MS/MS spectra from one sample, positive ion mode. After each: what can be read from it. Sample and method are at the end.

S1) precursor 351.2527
277.216, 402 "C18H29O2+ (C3H6O2 lost)" | 179.143, 1000 "C12H19O+ (C9H16O3 lost)" | 163.112, 223 "C11H15O+ (C10H20O3 lost)" | 161.132, 327 "C12H17+ (C9H18O4 lost)" | 151.112, 371 "C10H15O+" | 147.117, 288 "C11H15+" | 135.117, 492 "C10H15+" | 133.101, 260 "C10H13+" | 121.101, 417 "C9H13+" | 119.085, 223 "C9H11+" | 111.081, 288 "C7H11O+" | 107.086, 420 "C8H11+" | 105.070, 316 "C8H9+" | 99.080, 847 "C6H11O+" | 95.086, 476 "C7H11+" | 93.070, 464 "C7H9+" | 91.054, 231 "C7H7+" | 83.086, 243 "C6H11+" | 81.070, 375 "C6H9+" | 79.054, 276 "C6H7+" | 71.086, 944 "C5H11+" | 67.054, 251 "C5H7+"
ID: Composition C21H35O4+; not identified further. RT = 10.6 min

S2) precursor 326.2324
301.158, 45 | 276.204, 218 | 224.137, 75 | 191.143, 1000 "C13H19O+ (C5H13NO3 lost)" | 151.112, 501 "C10H15O+ (C8H17NO3 lost)" | 149.096, 236 "C10H13O+ (C8H19NO3 lost)" | 145.101, 51 "C11H13+ (C7H19NO4 lost)" | 136.076, 72 | 135.081, 106 "C9H11O+ (C9H21NO3 lost)" | 133.101, 831 "C10H13+ (C8H19NO4 lost)" | 123.117, 85 "C9H15+" | 109.101, 466 "C8H13+" | 107.085, 336 "C8H11+" | 105.070, 74 "C8H9+" | 95.086, 68 "C7H11+" | 95.049, 74 "C6H7O+" | 93.070, 87 "C7H9+" | 81.070, 191 "C6H9+" | 79.054, 50 "C6H7+" | 69.070, 72 "C5H9+" | 67.055, 59 "C5H7+" | 59.049, 49 "C3H7O+"
ID: Ion C18H32NO4+, likely [M+NH4]+ of C18H28O4; structure open. RT = 10.6 min

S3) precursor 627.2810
627.279, 66 "precursor" | 595.255, 320 "C34H35N4O6+ (CH4O lost)" | 577.243, 68 "C34H33N4O5+ (CH6O2 lost)" | 567.260, 1000 "C33H35N4O5+ (C2H4O2 lost)" | 553.247, 63 | 549.250, 376 "C33H33N4O4+ (C2H6O3 lost)" | 535.233, 183 "C32H31N4O4+ (C3H8O3 lost)" | 508.207, 86 "C27H30N3O7+ (C8H9N lost)" | 507.240, 66 "C31H31N4O3+ (C4H8O4 lost)" | 493.223, 38 | 490.201, 39 | 481.224, 42 "C29H29N4O3+ (C6H10O4 lost)" | 480.214, 53 | 465.191, 51 "C27H29O7+ (C8H10N4 lost)" | 460.188, 58 "C26H26N3O5+ (C9H13NO2 lost)" | 432.191, 74 "C25H26N3O4+ (C10H13NO3 lost)" | 327.134, 75 "C18H19N2O4+" | 325.154, 115 "C19H21N2O3+" | 301.154, 36 | 295.108, 64 "C17H15N2O3+" | 267.113, 40 | 243.113, 241 "C14H15N2O2+"
ID: Ion C35H39N4O7+, likely [M+H]+ of C35H38N4O7; structure open. Class: Tetrapyrroles and derivatives. RT = 10.6 min.
Chance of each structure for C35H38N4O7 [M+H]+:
0.15 C=CC1=C(C)C(=CC2=NC(=C3c4[nH]c(Cc5[nH]c(C=O)c(C)c5CC)c(C)c4C(=O)C3C(=O)OC)C(CCC(=O)O)C2C)NC1=O
0.03 CCC1c2cc3[nH]c4c(c3C)C(=O)C(O)(C(=O)OC)c4c3nc(cc4[nH]c(cc(n2)C1C)c(C(C)=O)c4C)C(C)C3CCC(=O)O
0.82 something else

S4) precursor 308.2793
291.252, 55 | 171.044, 128 | 151.096, 717 "C6H15O4+ (C10H23N lost)" | 133.086, 268 | 107.070, 49 "C4H11O3+" | 99.117, 75 "C7H15+" | 89.060, 1000 | 85.101, 828 "C6H13+" | 83.086, 32 | 71.086, 721 "C5H11+" | 57.070, 422 "C4H9+"
ID: Ion C16H38NO4+, likely [M+NH4]+ of C16H34O4; structure open. Class: Organooxygen compounds. RT = 10.6 min.
Chance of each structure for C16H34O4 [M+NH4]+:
0.49 2-[2-(2-decoxyethoxy)ethoxy]ethanol, CCCCCCCCCCOCCOCCOCCO
0.14 2-[2-[2-(8-methylnonoxy)ethoxy]ethoxy]ethanol, CC(C)CCCCCCCOCCOCCOCCO
0.06 2-[2-[2-(3-methylnonoxy)ethoxy]ethoxy]ethanol, CCCCCCC(C)CCOCCOCCOCCO
0.04 2-[2-[2-(7-methylnonoxy)ethoxy]ethoxy]ethanol, CCC(C)CCCCCCOCCOCCOCCO
0.27 something else

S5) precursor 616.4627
177.112, 113 "C8H17O4+" | 141.164, 35 | 133.086, 522 "C6H13O3+" | 131.070, 25 | 117.091, 70 "C6H13O2+" | 107.070, 24 | 99.117, 48 "C7H15+" | 89.060, 1000 "C4H9O2+" | 87.044, 88 "C4H7O2+" | 85.101, 372 "C6H13+" | 83.086, 64 "C6H11+" | 73.065, 70 "C4H9O+" | 71.086, 335 "C5H11+" | 57.070, 229 "C4H9+"
ID: Ion C30H66NO11+, likely [M+NH4]+ of C30H62O11; structure open. Class: Organooxygen compounds. RT = 10.6 min.
Chance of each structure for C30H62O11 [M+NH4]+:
0.46 CCCCCCCCCCOCCOCCOCCOCCOCCOCCOCCOCCOCCOCCO
0.54 something else

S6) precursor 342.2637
275.200, 422 "C18H27O2+ (CH9NO2 lost)" | 181.122, 341 "C11H17O2+ (C8H19NO2 lost)" | 163.112, 354 "C11H15O+ (C8H21NO3 lost)" | 159.117, 420 "C12H15+ (C7H21NO4 lost)" | 149.133, 336 "C11H17+ (C8H19NO4 lost)" | 147.117, 583 "C11H15+ (C8H21NO4 lost)" | 145.101, 354 "C11H13+ (C8H23NO4 lost)" | 135.117, 884 "C10H15+" | 133.101, 804 "C10H13+" | 121.101, 441 "C9H13+" | 119.086, 581 "C9H11+" | 109.101, 391 "C8H13+" | 107.086, 542 "C8H11+" | 105.070, 474 "C8H9+" | 97.065, 381 "C6H9O+" | 95.086, 575 "C7H11+" | 93.070, 548 "C7H9+" | 91.054, 289 "C7H7+" | 81.070, 1000 "C6H9+" | 79.054, 313 "C6H7+" | 69.070, 836 "C5H9+" | 67.054, 534 "C5H7+"
ID: Composition C19H36NO4+; not identified further. RT = 10.7 min

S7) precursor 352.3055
335.279, 39 | 195.123, 273 "C8H19O5+ (C10H23N lost)" | 177.112, 81 | 151.097, 68 "C6H15O4+" | 141.164, 30 | 133.086, 478 | 107.070, 73 "C4H11O3+" | 99.117, 35 | 89.060, 1000 | 85.101, 353 "C6H13+" | 83.085, 39 | 73.065, 29 | 71.086, 320 "C5H11+" | 57.070, 206 "C4H9+"
ID: Ion C18H42NO5+, likely [M+NH4]+ of C18H38O5; structure open. Class: Organooxygen compounds. RT = 10.7 min.
Chance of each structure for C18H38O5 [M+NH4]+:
0.37 2-[2-[2-(2-decoxyethoxy)ethoxy]ethoxy]ethanol, CCCCCCCCCCOCCOCCOCCOCCO
0.05 2-[2-[2-[2-(8-methylnonoxy)ethoxy]ethoxy]ethoxy]ethanol, CC(C)CCCCCCCOCCOCCOCCOCCO
0.58 something else

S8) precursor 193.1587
193.159, 1000 "precursor" | 175.148, 673 "C13H19+ (H2O lost)" | 149.132, 171 "C11H17+ (C2H4O lost)" | 137.096, 173 "C9H13O+ (C4H8 lost)" | 135.117, 409 "C10H15+ (C3H6O lost)" | 133.101, 182 "C10H13+ (C3H8O lost)" | 123.117, 238 "C9H15+ (C4H6O lost)" | 121.101, 68 "C9H13+ (C4H8O lost)" | 119.085, 218 "C9H11+ (C4H10O lost)" | 111.080, 100 "C7H11O+ (C6H10 lost)" | 109.101, 167 "C8H13+ (C5H8O lost)" | 109.065, 556 "C7H9O+ (C6H12 lost)" | 107.086, 211 "C8H11+ (C5H10O lost)" | 97.101, 129 "C7H13+ (C6H8O lost)" | 97.065, 69 "C6H9O+ (C7H12 lost)" | 95.086, 140 "C7H11+ (C6H10O lost)" | 95.049, 139 "C6H7O+ (C7H14 lost)" | 93.070, 170 "C7H9+ (C6H12O lost)" | 85.065, 62 "C5H9O+ (C8H12 lost)" | 81.070, 66 "C6H9+ (C7H12O lost)" | 71.049, 133 "C4H7O+ (C9H14 lost)" | 69.070, 184 "C5H9+ (C8H12O lost)"
ID: Composition C13H21O+; not identified further. RT = 10.8 min.
Chance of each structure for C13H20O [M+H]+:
0.39 Ionone, CC(=O)C=CC1C(C)=CCCC1(C)C
0.10 pseudoionone, CC(=O)C=CC=C(C)CCC=C(C)C
0.04 7-methyl-4-propan-2-yl-1,3,3a,4,5,7a-hexahydroinden-2-one, CC1=CCC(C(C)C)C2CC(=O)CC12
0.47 something else

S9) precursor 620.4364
277.216, 350 "C18H29O2+" | 259.206, 26 "C18H27O+" | 233.190, 312 "C16H25O+" | 209.117, 48 "C12H17O3+" | 177.112, 111 "C8H17O4+" | 165.091, 179 "C10H13O2+" | 163.111, 20 "C11H15O+" | 149.096, 40 "C10H13O+" | 147.080, 97 "C10H11O+" | 133.086, 589 "C6H13O3+" | 131.070, 37 "C6H11O3+" | 121.065, 198 "C8H9O+" | 89.060, 1000 "C4H9O2+" | 87.044, 171 "C4H7O2+" | 71.086, 29 "C5H11+" | 57.070, 343 "C4H9+"
ID: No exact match. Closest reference: Nonoxynol-9, CCCCCCCCCc1ccc(OCCOCCOCCOCCOCCOCCOCCOCCOCCO)cc1 ([M+NH4]+ 634.4525), shifted by -14.0157 (-CH2). 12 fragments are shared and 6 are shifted. Formula C32H58O10, [M+NH4]+. Likely change: one CH2 fewer (demethylated form or lower homolog). The link is tentative. RT = 10.8 min

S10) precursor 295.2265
277.216, 592 "C18H29O2+ (H2O lost)" | 179.143, 1000 "C12H19O+ (C6H12O2 lost)" | 161.133, 236 "C12H17+ (C6H14O3 lost)" | 151.112, 309 "C10H15O+ (C8H16O2 lost)" | 149.132, 195 "C11H17+ (C7H14O3 lost)" | 147.117, 125 "C11H15+ (C7H16O3 lost)" | 135.118, 380 "C10H15+ (C8H16O3 lost)" | 133.102, 213 "C10H13+ (C8H18O3 lost)" | 121.101, 320 "C9H13+ (C9H18O3 lost)" | 119.086, 205 "C9H11+ (C9H20O3 lost)" | 111.080, 109 | 109.065, 203 "C7H9O+ (C11H22O2 lost)" | 107.086, 379 "C8H11+ (C10H20O3 lost)" | 105.070, 243 "C8H9+ (C10H22O3 lost)" | 99.080, 580 "C6H11O+ (C12H20O2 lost)" | 97.065, 107 "C6H9O+ (C12H22O2 lost)" | 95.086, 234 "C7H11+" | 93.070, 491 "C7H9+" | 83.085, 116 "C6H11+" | 81.070, 389 "C6H9+" | 71.086, 656 "C5H11+" | 67.054, 217 "C5H7+"
ID: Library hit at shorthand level: FA 18:3;O | C18H30O3 | [M+H]+. Class: fatty acid. RT = 10.8 min

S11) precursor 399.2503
299.162, 50 "C12H28O6P+ (C6H12O lost)" | 199.073, 875 "C6H16O5P+" | 143.010, 342 "C2H8O5P+" | 125.000, 89 "C2H6O4P+" | 101.096, 912 "C6H13O+" | 98.984, 225 "H4O4P+" | 83.086, 532 "C6H11+" | 59.049, 94 "C3H7O+" | 57.070, 1000 "C4H9+" | 55.055, 311 "C4H7+"
ID: Putatively Tri(butoxyethyl)phosphate (C18H39O7P, [M+H]+): CCCCOCCOP(=O)(OCCOCCCC)OCCOCCCC. (Organic acids and derivatives / Organic phosphoric acids and derivatives). RT = 10.8 min

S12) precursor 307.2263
307.227, 75 "precursor" | 275.201, 1000 "C18H27O2+ (CH4O lost)" | 257.189, 200 "C18H25O+ (CH6O2 lost)" | 239.180, 69 "C18H23+ (CH8O3 lost)" | 219.138, 106 | 173.133, 80 "C13H17+ (C6H14O3 lost)" | 163.112, 93 "C11H15O+ (C8H16O2 lost)" | 159.117, 108 "C12H15+ (C7H16O3 lost)" | 151.112, 80 "C10H15O+ (C9H16O2 lost)" | 147.117, 105 "C11H15+ (C8H16O3 lost)" | 145.101, 75 "C11H13+ (C8H18O3 lost)" | 133.101, 167 "C10H13+ (C9H18O3 lost)" | 131.085, 128 "C10H11+ (C9H20O3 lost)" | 121.101, 73 "C9H13+ (C10H18O3 lost)" | 119.085, 101 "C9H11+ (C10H20O3 lost)" | 109.101, 92 "C8H13+ (C11H18O3 lost)" | 107.086, 112 "C8H11+" | 105.070, 121 "C8H9+" | 95.086, 106 "C7H11+" | 93.070, 91 "C7H9+" | 81.070, 133 "C6H9+" | 69.070, 100 "C5H9+"
ID: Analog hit: FA 18:2;O3 | [M+H-2H2O]+ | delta +14.0157 | +CH2. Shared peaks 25, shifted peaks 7. That gives C19H31O3+. Probably one more CH2 (methylated form or homolog); the site is not known. Treat the relationship as a lead only. RT = 11.0 min

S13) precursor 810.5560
291.232, 190 "C19H31O2+" | 247.206, 231 "C17H27O+" | 191.107, 21 | 177.113, 65 "C8H17O4+" | 165.091, 78 "C10H13O2+" | 163.112, 43 "C11H15O+" | 149.096, 78 "C10H13O+" | 147.081, 90 "C10H11O+" | 135.081, 29 | 133.086, 480 "C6H13O3+" | 131.070, 55 "C6H11O3+" | 121.065, 104 "C8H9O+" | 117.091, 22 | 89.060, 1000 "C4H9O2+" | 87.044, 231 "C4H7O2+" | 85.101, 207 "C6H13+" | 73.065, 29 | 71.086, 311 "C5H11+" | 57.070, 126 "C4H9+"
ID: Ion C41H80NO14+, likely [M+NH4]+ of C41H76O14; structure open. Class: Phenol ethers. RT = 11.0 min.
Chance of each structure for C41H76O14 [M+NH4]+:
0.46 CCCCCCCCCc1ccc(OCCOCCOCCOCCOCCOCCOCCOCCOCCOCCOCCOCCOCCO)cc1
0.07 CCCCCCC(C)(C)c1ccc(OCCOCCOCCOCCOCCOCCOCCOCCOCCOCCOCCOCCOCCO)cc1
0.05 CCC(C)CCC(CC)c1ccc(OCCOCCOCCOCCOCCOCCOCCOCCOCCOCCOCCOCCOCCO)cc1
0.04 CCCCCC(C)(CC)c1ccc(OCCOCCOCCOCCOCCOCCOCCOCCOCCOCCOCCOCCOCCO)cc1
0.38 something else

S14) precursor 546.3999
291.232, 287 "C19H31O2+" | 247.206, 279 "C17H27O+" | 209.117, 78 "C12H17O3+" | 191.106, 23 | 177.112, 96 | 165.091, 252 "C10H13O2+" | 163.112, 29 | 149.096, 28 | 147.081, 84 "C10H11O+" | 135.080, 22 | 133.086, 572 | 121.065, 295 "C8H9O+" | 89.060, 1000 | 87.044, 81 "C4H7O2+" | 85.101, 223 "C6H13+" | 71.086, 362 "C5H11+" | 57.070, 125 "C4H9+"
ID: Ion C29H56NO8+, likely [M+NH4]+ of C29H52O8; structure open. Class: Phenol ethers. RT = 11.1 min.
Chance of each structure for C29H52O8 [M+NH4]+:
0.49 CCCCCCCCCc1ccc(OCCOCCOCCOCCOCCOCCOCCO)cc1
0.06 CCCCCCC(C)(C)c1ccc(OCCOCCOCCOCCOCCOCCOCCO)cc1
0.05 CCC(C)CCC(CC)c1ccc(OCCOCCOCCOCCOCCOCCOCCO)cc1
0.03 CC(C)CCCCCCc1ccc(OCCOCCOCCOCCOCCOCCOCCO)cc1
0.37 something else

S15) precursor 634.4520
291.232, 260 "C19H31O2+ (*CCOCCOc1ccc(CCCCCCCCC)cc1)" | 273.221, 22 "C19H29O+" | 247.206, 266 "C17H27O+ (*CCOc1ccc(CCCCCCCCC)cc1)" | 209.117, 37 "C12H17O3+" | 191.107, 23 "C12H15O2+" | 177.113, 78 "C8H17O4+ (*CCOCCOCCOCCO)" | 165.091, 135 "C10H13O2+" | 163.112, 44 "C11H15O+" | 149.096, 67 "C10H13O+" | 147.081, 107 "C10H11O+" | 135.080, 42 "C9H11O+" | 133.086, 543 "C6H13O3+ (*CCOCCOCCO)" | 131.070, 34 "C6H11O3+" | 121.065, 180 "C8H9O+" | 89.060, 1000 "C4H9O2+ (*CCOCCO)" | 87.044, 140 "C4H7O2+" | 85.101, 207 "C6H13+ (*CCCCCC)" | 71.086, 321 "C5H11+ (*CCCCC)" | 57.070, 107 "C4H9+ (*CCCC)"
ID: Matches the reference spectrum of Nonoxynol-9. Formula C33H60O10, ion [M+NH4]+, structure CCCCCCCCCc1ccc(OCCOCCOCCOCCOCCOCCOCCOCCOCCO)cc1. Compound class: Benzenoids / Phenol ethers. RT = 11.1 min

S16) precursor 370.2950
247.206, 26 | 227.128, 534 "C12H19O4+ (C9H21N lost)" | 209.117, 57 | 183.102, 41 "C10H15O3+ (C11H25NO lost)" | 165.091, 960 "C10H13O2+" | 147.080, 62 "C10H11O+" | 139.075, 113 "C8H11O2+" | 133.086, 309 | 127.148, 28 | 121.065, 1000 "C8H9O+" | 95.049, 29 | 93.070, 48 "C7H9+" | 89.060, 603 | 85.101, 458 "C6H13+" | 71.086, 695 "C5H11+" | 57.070, 204 "C4H9+"
ID: Ion C21H40NO4+, likely [M+NH4]+ of C21H36O4; structure open. Class: Phenol ethers. RT = 11.1 min.
Chance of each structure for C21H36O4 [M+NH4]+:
0.29 CCCCCCC(C)(C)c1ccc(OCCOCCOCCO)cc1
0.71 something else

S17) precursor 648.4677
305.247, 295 "C20H33O2+" | 287.237, 23 "C20H31O+" | 261.221, 282 "C18H29O+" | 209.117, 55 "C12H17O3+" | 193.122, 26 "C12H17O2+" | 177.112, 99 | 167.107, 22 | 165.091, 163 "C10H13O2+" | 163.112, 35 "C11H15O+" | 149.096, 42 "C10H13O+" | 147.080, 96 "C10H11O+" | 133.086, 646 | 131.070, 37 "C6H11O3+" | 121.065, 191 "C8H9O+" | 107.070, 21 "C4H11O3+" | 89.060, 1000 | 87.044, 160 "C4H7O2+" | 85.101, 272 "C6H13+" | 83.086, 22 | 73.065, 25 | 71.086, 258 "C5H11+" | 57.070, 127 "C4H9+"
ID: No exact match. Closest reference: Nonoxynol-9, CCCCCCCCCc1ccc(OCCOCCOCCOCCOCCOCCOCCOCCOCCO)cc1 ([M+NH4]+ 634.4525), shifted by +14.0157 (+CH2). 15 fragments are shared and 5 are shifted. So [M+NH4]+ of C34H62O10. Likely change: one more CH2 (methylated form or homolog). Treat the relationship as a lead only. RT = 11.2 min

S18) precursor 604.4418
305.247, 293 "C20H33O2+" | 261.221, 264 "C18H29O+" | 209.118, 60 "C12H17O3+" | 191.107, 22 "C12H15O2+" | 177.112, 102 | 165.091, 231 "C10H13O2+" | 163.112, 33 "C11H15O+" | 149.096, 32 "C10H13O+" | 147.080, 84 "C10H11O+" | 135.080, 24 "C9H11O+" | 133.086, 605 | 131.070, 31 "C6H11O3+" | 121.065, 215 "C8H9O+" | 89.060, 1000 | 87.044, 121 "C4H7O2+" | 85.101, 259 "C6H13+" | 71.086, 251 "C5H11+" | 57.070, 104 "C4H9+"
ID: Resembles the [M+NH4]+ spectrum of Nonoxynol-9 (CCCCCCCCCc1ccc(OCCOCCOCCOCCOCCOCCOCCOCCOCCO)cc1, m/z 634.4525); the precursor differs by -CH2O. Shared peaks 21, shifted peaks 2. Formula C32H58O9, [M+NH4]+. RT = 11.2 min

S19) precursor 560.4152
305.247, 280 "C20H33O2+" | 261.221, 263 "C18H29O+" | 209.118, 88 "C12H17O3+" | 177.112, 122 | 165.091, 267 "C10H13O2+" | 163.111, 26 | 149.096, 30 | 147.081, 93 "C10H11O+" | 135.081, 26 | 133.086, 589 | 121.065, 290 "C8H9O+" | 89.060, 1000 | 87.044, 83 "C4H7O2+" | 85.101, 259 "C6H13+" | 71.086, 253 "C5H11+" | 57.070, 107 "C4H9+"
ID: Ion C30H58NO8+, likely [M+NH4]+ of C30H54O8; structure open. RT = 11.2 min

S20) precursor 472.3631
315.180, 256 "C16H27O6+ (C10H23N lost)" | 305.248, 195 | 271.154, 40 | 261.221, 217 | 227.128, 44 "C12H19O4+" | 209.117, 202 "C12H17O3+" | 177.112, 86 | 165.091, 626 "C10H13O2+" | 163.112, 28 | 149.096, 21 | 147.081, 105 "C10H11O+" | 133.086, 678 | 121.065, 662 "C8H9O+" | 119.049, 23 | 107.071, 21 | 93.070, 28 | 89.060, 1000 | 87.044, 43 "C4H7O2+" | 85.101, 373 "C6H13+" | 71.086, 371 "C5H11+" | 57.070, 139 "C4H9+"
ID: Ion C26H50NO6+, likely [M+NH4]+ of C26H46O6; structure open. Class: Benzene and substituted derivatives. RT = 11.2 min.
Chance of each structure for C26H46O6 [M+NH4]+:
0.07 CCCCCCCC(C)(C)c1ccc(OCCOCCOCCOCCOCCO)cc1 (in silico)
0.06 CCCCCCCCCCc1ccc(OCCOCCOCCOCCOCCO)cc1 (in silico)
0.87 something else

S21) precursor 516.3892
359.206, 66 "C18H31O7+ (C10H23N lost)" | 305.247, 242 | 271.154, 26 | 261.221, 213 "C18H29O+" | 209.117, 130 "C12H17O3+" | 177.112, 107 | 165.091, 422 "C10H13O2+" | 163.112, 32 | 149.096, 32 | 147.080, 89 "C10H11O+" | 133.086, 577 | 121.065, 464 "C8H9O+" | 107.070, 21 | 89.060, 1000 | 87.044, 56 "C4H7O2+" | 85.101, 286 "C6H13+" | 71.086, 265 "C5H11+" | 57.070, 136 "C4H9+"
ID: Ion C28H54NO7+, likely [M+NH4]+ of C28H50O7; structure open. RT = 11.3 min.
Chance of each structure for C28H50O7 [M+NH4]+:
0.15 CCCCCCCCCCc1ccc(OCCOCCOCCOCCOCCOCCO)cc1
0.85 something else

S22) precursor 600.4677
177.112, 111 "C8H17O4+" | 133.086, 606 "C6H13O3+" | 131.070, 21 | 117.091, 21 "C6H13O2+" | 89.060, 1000 "C4H9O2+" | 87.044, 58 | 85.101, 66 "C6H13+" | 73.065, 38 "C4H9O+" | 71.086, 86 "C5H11+" | 57.070, 63 "C4H9+"
ID: C30H62O10, seen as [M+NH4]+. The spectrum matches Polidocanol, O(CCOCCOCCOCCO)CCOCCOCCOCCOCCOCCCCCCCCCCCC (MSI level 2). Chain isomers are possible. (Organic oxygen compounds / Organooxygen compounds). RT = 11.3 min

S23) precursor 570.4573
177.112, 122 "C8H17O4+" | 133.086, 645 "C6H13O3+" | 89.060, 1000 "C4H9O2+" | 87.044, 38
ID: Ion C29H64NO9+, likely [M+NH4]+ of C29H60O9; structure open. Class: Organooxygen compounds. RT = 11.5 min.
Chance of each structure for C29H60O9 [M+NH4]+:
0.26 CCCCCCCCCCCC(C)OCCOCCOCCOCCOCCOCCOCCOCCO
0.14 CCCCCCCCCCCCCOCCOCCOCCOCCOCCOCCOCCOCCO
0.04 CCCCCCCCCCC(CC)OCCOCCOCCOCCOCCOCCOCCOCCO (in silico)
0.03 CCCCCCC(CCCCCC)OCCOCCOCCOCCOCCOCCOCCOCCO (in silico)
0.53 something else

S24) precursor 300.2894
300.289, 31 "precursor" | 283.263, 152 "C18H35O2+ (NH3 lost)" | 283.175, 36 | 282.280, 39 "C18H36NO+ (H2O lost)" | 177.112, 40 | 133.086, 232 | 109.101, 25 "C8H13+ (C10H25NO2 lost)" | 95.086, 36 "C7H11+" | 89.060, 324 | 85.101, 45 "C6H13+" | 81.070, 20 "C6H9+" | 71.086, 51 "C5H11+" | 62.060, 1000 "C2H8NO+" | 57.070, 49 "C4H9+"
ID: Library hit: Palmitoylethanolamide; C18H37NO2; [M+H]+; O=C(CCCCCCCCCCCCCCC)NCCO. In shorthand, NAE 16:0. Branching and double-bond position are not determined by this spectrum. Belongs to Organic acids and derivatives / Carboximidic acids and derivatives. RT = 11.5 min

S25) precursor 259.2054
259.206, 231 "precursor" | 241.196, 102 "C18H25+ (H2O lost)" | 201.164, 246 "C15H21+ (C3H6O lost)" | 185.133, 146 "C14H17+ (C4H10O lost)" | 175.148, 1000 "C13H19+ (C5H8O lost)" | 171.117, 134 "C13H15+ (C5H12O lost)" | 161.133, 221 "C12H17+ (C6H10O lost)" | 159.117, 230 "C12H15+ (C6H12O lost)" | 145.101, 197 "C11H13+ (C7H14O lost)" | 135.080, 221 "C9H11O+ (C9H16 lost)" | 133.101, 176 "C10H13+ (C8H14O lost)" | 123.117, 218 "C9H15+ (C9H12O lost)" | 121.101, 96 "C9H13+ (C9H14O lost)" | 119.086, 325 "C9H11+ (C9H16O lost)" | 111.080, 101 "C7H11O+ (C11H16 lost)" | 109.101, 107 "C8H13+ (C10H14O lost)" | 107.086, 92 "C8H11+ (C10H16O lost)" | 105.070, 93 "C8H9+ (C10H18O lost)" | 95.086, 99 "C7H11+ (C11H16O lost)" | 85.065, 190 "C5H9O+ (C13H18 lost)" | 71.049, 226 "C4H7O+ (C14H20 lost)" | 69.070, 164 "C5H9+ (C13H18O lost)"
ID: Composition C18H27O+; not identified further. Class: Prenol lipids. RT = 11.5 min

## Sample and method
Organism: Arabidopsis thaliana
Acquired on: Q Exactive
Sample metadata: genotype: tt4-2 mutant expressing kava SPS2
Title: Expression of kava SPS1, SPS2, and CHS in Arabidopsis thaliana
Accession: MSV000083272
